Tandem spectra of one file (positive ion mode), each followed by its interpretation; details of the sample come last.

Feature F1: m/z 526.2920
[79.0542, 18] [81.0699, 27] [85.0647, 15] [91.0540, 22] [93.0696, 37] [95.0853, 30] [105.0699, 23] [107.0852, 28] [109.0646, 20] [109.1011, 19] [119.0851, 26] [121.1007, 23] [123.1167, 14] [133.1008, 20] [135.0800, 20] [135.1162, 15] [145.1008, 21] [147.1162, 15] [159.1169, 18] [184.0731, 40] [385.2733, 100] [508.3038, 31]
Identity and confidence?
Ion formula C27H45NO7P+; adduct and structure open. Class: Glycerophospholipids. (p = 0.99). Retention time: 9.9 min.

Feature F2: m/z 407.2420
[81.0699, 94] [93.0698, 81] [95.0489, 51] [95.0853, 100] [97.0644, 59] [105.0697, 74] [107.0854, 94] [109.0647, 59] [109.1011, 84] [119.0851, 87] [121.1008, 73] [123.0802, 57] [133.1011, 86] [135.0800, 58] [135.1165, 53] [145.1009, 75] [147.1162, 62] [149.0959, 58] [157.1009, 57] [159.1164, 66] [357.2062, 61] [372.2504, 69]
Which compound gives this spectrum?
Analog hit: 5-[5-(acetyloxymethyl)-1,2,4a-trimethyl-7-oxo-3,4,8,8a-tetrahydro-2H-naphthalen-1-yl]-3-methylpentanoic acid | CC(=O)OCC1=CC(=O)CC2C1(C)CCC(C)C2(C)CCC(C)CC(=O)O | [M+H]+ | delta +27.9949 | +CO. Ion C23H35O6+, neutral C23H34O6. The formula is firmer than the structure. Retention time: 9.9 min.

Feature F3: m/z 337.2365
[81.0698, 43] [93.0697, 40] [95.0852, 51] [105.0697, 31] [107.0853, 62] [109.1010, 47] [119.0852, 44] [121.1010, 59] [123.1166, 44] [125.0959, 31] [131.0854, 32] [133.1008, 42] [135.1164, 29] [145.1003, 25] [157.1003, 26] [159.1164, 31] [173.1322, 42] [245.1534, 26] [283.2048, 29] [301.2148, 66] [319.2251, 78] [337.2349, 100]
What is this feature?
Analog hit: FA 18:2;O3 | [M+H-H2O]+ | delta +26.0157 | +C2H2. That gives C20H33O4+. Reads as C2H2 more (two carbons and a double bond). The link is tentative. Retention time: 9.9 min.

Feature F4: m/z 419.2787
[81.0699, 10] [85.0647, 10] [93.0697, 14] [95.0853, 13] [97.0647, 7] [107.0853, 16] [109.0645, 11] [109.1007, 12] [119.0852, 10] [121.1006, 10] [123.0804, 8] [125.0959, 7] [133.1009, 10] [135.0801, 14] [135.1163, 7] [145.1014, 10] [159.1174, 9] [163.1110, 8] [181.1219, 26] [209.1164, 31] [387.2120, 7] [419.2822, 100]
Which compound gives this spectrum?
Not annotated. Retention time: 10.0 min.

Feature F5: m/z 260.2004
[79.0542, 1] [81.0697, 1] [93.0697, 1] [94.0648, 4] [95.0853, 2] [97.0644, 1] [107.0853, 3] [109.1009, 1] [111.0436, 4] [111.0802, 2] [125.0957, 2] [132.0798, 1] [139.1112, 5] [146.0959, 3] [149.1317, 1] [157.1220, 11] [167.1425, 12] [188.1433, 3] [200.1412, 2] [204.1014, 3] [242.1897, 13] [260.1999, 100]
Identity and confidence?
Ion formula C17H26NO+; adduct and structure open. (p = 0.97). Retention time: 10.1 min.

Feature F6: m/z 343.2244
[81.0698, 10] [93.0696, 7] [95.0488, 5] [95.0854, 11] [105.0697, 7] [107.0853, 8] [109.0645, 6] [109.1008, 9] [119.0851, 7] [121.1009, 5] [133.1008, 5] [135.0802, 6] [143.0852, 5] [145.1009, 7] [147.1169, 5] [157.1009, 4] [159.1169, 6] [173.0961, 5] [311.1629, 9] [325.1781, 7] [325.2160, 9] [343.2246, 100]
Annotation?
Ion formula C20H32NaO3+; adduct and structure open. This ion alone may not settle the call. (p = 0.92). Retention time: 10.1 min.

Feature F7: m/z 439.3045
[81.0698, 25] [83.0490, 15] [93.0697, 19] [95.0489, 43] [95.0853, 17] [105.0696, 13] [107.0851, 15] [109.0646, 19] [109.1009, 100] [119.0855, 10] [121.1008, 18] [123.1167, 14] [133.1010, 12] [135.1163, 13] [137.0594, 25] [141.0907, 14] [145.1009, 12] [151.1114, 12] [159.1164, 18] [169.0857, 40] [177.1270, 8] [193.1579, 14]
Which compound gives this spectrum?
Ion formula C25H43O6+; adduct and structure open. (p = 0.99). Retention time: 10.2 min.

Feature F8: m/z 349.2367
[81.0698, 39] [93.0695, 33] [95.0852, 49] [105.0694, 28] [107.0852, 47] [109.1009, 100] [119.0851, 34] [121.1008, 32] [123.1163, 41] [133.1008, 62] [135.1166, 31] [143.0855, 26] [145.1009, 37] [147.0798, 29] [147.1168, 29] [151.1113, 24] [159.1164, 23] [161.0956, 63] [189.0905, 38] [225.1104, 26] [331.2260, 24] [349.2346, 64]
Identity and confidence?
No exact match. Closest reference: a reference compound, CC(=O)OCC(=CC(=O)O)CCC1=C(C)CC(=O)C2C(C)(C)CCCC12C ([M+H]+ 377.2323), shifted by -27.9949 (-CO). Likely C21H32O4, observed as [M+H]+. The formula is firmer than the structure. Retention time: 10.4 min.

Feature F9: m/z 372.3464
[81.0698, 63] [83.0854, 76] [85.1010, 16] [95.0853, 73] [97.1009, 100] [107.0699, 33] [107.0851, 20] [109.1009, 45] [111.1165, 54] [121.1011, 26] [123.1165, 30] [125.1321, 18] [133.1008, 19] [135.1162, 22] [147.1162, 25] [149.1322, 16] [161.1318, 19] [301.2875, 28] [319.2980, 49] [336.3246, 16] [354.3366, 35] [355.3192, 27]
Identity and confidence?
Ion formula C22H46NO3+; adduct and structure open. (p = 1.00). Retention time: 10.5 min.

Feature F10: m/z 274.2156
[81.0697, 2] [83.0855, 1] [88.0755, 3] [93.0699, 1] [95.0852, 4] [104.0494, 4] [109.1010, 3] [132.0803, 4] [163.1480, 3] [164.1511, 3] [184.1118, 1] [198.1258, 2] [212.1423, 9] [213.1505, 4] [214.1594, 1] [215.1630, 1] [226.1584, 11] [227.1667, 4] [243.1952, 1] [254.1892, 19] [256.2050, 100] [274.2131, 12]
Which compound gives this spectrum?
Tentative composition C18H28NO+. (p = 0.66). Retention time: 10.5 min.

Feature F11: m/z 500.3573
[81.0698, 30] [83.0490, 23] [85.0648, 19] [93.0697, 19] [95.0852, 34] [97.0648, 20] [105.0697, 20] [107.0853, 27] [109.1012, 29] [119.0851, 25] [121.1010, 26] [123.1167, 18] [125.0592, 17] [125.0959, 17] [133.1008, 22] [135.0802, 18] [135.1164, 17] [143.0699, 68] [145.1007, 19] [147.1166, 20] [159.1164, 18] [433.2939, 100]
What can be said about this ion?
C27H50NO7+; most likely C27H46O7 as [M+NH4]+. No structure assigned. (p = 0.96). Retention time: 10.5 min.

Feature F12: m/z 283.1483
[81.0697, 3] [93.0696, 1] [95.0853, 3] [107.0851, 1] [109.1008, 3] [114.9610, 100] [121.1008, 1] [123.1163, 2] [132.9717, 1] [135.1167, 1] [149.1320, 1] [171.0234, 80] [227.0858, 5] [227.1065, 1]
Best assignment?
C12H28O3PS+; most likely C12H27O3PS as [M+H]+. No structure assigned. (p = 0.97). Retention time: 10.5 min.
Chance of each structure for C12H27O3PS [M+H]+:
- CCCCOP(=S)(OCCCC)OCCCC, p=0.12
- 1-[butoxy(butylsulfanyl)phosphoryl]oxybutane, CCCCOP(=O)(OCCCC)SCCCC, p=0.10
- CC(C)COP(=O)(OCC(C)C)SCC(C)C, p=0.05
- none of these, p=0.73

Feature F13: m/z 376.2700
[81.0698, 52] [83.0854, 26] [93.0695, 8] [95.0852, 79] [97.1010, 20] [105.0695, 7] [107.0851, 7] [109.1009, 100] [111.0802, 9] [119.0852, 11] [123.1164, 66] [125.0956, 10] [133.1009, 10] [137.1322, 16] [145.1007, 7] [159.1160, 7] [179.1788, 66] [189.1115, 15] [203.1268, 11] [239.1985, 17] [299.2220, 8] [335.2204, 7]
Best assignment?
C19H38NO6+; most likely C19H34O6 as [M+NH4]+. No structure assigned. (p = 0.96). Retention time: 10.5 min.

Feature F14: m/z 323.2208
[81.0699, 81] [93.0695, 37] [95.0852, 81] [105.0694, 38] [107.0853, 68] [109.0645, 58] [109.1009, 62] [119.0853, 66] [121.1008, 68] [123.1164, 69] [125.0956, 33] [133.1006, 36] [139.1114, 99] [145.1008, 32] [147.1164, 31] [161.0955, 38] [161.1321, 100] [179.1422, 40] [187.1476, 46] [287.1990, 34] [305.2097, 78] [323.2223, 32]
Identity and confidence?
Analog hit: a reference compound | CC1=C(CCC(C)CC(=O)O)C2(C)CCCC(C)(C)C2C(=O)C1 | [M+H]+ | delta +1.9793 | +O -CH2. Likely C19H30O4, observed as [M+H]+. The link is tentative. Retention time: 10.6 min.

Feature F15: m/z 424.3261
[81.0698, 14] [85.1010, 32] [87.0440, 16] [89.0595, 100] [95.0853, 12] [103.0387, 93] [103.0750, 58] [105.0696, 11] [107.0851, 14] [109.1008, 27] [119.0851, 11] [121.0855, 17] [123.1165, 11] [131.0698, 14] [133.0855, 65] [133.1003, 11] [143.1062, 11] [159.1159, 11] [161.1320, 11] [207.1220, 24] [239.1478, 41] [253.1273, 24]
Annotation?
C21H46NO7+; most likely C21H42O7 as [M+NH4]+. No structure assigned. Class: Carboxylic acids and derivatives. (p = 0.95). Retention time: 10.6 min.
Chance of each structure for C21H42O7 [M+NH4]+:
- CCCCCCCCCCCOCCOCCOCCOCCOCC(=O)O, p=0.28
- none of these, p=0.72

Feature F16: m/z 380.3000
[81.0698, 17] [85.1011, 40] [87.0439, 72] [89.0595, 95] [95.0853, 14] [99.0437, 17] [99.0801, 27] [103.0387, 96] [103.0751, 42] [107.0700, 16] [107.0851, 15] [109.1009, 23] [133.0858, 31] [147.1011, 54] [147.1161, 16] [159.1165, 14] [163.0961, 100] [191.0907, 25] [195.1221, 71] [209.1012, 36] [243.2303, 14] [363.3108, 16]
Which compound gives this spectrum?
C19H42NO6+; most likely C19H38O6 as [M+NH4]+. No structure assigned. Class: Carboxylic acids and derivatives. (p = 0.92). Retention time: 10.6 min.
Chance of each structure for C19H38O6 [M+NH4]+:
- 2-[2-[2-(2-undecoxyethoxy)ethoxy]ethoxy]acetic acid, CCCCCCCCCCCOCCOCCOCCOCC(=O)O, p=0.11
- none of these, p=0.89

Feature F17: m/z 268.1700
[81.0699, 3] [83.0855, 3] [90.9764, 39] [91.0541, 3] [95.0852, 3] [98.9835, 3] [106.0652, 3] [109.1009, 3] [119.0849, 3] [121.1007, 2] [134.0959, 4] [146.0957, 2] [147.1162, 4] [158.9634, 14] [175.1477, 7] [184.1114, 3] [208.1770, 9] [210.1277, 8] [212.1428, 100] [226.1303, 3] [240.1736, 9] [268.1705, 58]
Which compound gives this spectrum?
Unassigned. Retention time: 10.6 min.

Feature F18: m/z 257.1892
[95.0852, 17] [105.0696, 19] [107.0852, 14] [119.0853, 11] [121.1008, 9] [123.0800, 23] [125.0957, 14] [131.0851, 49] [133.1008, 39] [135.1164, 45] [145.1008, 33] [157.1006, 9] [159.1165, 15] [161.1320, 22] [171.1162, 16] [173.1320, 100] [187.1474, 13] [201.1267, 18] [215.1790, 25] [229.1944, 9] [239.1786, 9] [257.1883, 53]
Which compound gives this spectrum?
Ion formula C18H25O+; adduct and structure open. (p = 1.00). Retention time: 10.7 min.

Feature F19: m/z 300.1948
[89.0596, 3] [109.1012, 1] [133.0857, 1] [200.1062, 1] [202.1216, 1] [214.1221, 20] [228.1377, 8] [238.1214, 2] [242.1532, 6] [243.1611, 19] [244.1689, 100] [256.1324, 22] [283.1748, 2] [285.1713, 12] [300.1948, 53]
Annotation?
C19H26NO2+; most likely C19H25NO2 as [M+H]+. No structure assigned. (p = 0.82). Retention time: 10.7 min.

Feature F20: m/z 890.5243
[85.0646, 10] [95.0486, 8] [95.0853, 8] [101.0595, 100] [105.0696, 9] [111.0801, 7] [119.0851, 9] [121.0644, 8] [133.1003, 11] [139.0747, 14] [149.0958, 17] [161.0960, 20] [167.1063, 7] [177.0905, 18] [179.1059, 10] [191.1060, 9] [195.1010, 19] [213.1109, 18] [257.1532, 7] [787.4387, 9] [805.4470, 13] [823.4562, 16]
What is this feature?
C48H76NO14+; most likely C48H72O14 as [M+NH4]+. No structure assigned. (p = 0.93). Retention time: 10.7 min.

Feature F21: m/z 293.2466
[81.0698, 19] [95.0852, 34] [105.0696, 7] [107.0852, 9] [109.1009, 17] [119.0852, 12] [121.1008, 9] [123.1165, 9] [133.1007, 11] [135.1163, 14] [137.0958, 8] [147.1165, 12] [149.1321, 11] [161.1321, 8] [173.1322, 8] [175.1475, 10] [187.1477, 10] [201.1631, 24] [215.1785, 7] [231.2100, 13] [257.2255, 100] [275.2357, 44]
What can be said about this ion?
C19H33O2+; most likely C19H32O2 as [M+H]+. No structure assigned. (p = 0.86). Retention time: 10.8 min.

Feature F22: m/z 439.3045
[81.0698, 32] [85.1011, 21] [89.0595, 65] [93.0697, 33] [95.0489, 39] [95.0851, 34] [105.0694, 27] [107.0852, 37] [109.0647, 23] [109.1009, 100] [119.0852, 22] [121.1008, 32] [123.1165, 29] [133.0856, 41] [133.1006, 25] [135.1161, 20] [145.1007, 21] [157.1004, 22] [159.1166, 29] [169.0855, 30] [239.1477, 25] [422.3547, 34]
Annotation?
C25H43O6+; most likely C25H42O6 as [M+H]+. No structure assigned. (p = 0.96). Retention time: 10.8 min.

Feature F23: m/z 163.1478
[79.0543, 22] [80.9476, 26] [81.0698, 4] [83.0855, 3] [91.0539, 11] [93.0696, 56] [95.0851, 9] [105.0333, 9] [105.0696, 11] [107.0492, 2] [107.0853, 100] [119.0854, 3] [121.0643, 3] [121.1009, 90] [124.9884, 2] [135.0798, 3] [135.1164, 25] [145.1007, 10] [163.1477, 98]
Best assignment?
Ion formula C12H19+; adduct and structure open. (p = 1.00). Retention time: 10.8 min.

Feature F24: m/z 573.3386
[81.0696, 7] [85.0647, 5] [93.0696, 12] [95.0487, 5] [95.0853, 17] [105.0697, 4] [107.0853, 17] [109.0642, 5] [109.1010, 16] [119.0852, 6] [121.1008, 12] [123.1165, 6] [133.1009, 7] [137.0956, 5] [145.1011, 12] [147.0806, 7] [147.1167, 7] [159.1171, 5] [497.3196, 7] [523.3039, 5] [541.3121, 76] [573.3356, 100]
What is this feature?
C31H50NaO8+; most likely C31H50O8 as [M+Na]+. No structure assigned. (p = 0.97). Retention time: 11.0 min.

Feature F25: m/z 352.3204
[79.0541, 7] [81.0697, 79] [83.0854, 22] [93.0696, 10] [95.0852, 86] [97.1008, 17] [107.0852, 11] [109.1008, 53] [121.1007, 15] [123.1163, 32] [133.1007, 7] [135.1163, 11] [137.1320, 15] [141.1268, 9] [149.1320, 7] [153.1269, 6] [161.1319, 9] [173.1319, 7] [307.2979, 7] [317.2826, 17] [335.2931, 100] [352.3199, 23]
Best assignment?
Ion formula C22H42NO2+; adduct and structure open. (p = 1.00). Retention time: 11.0 min.
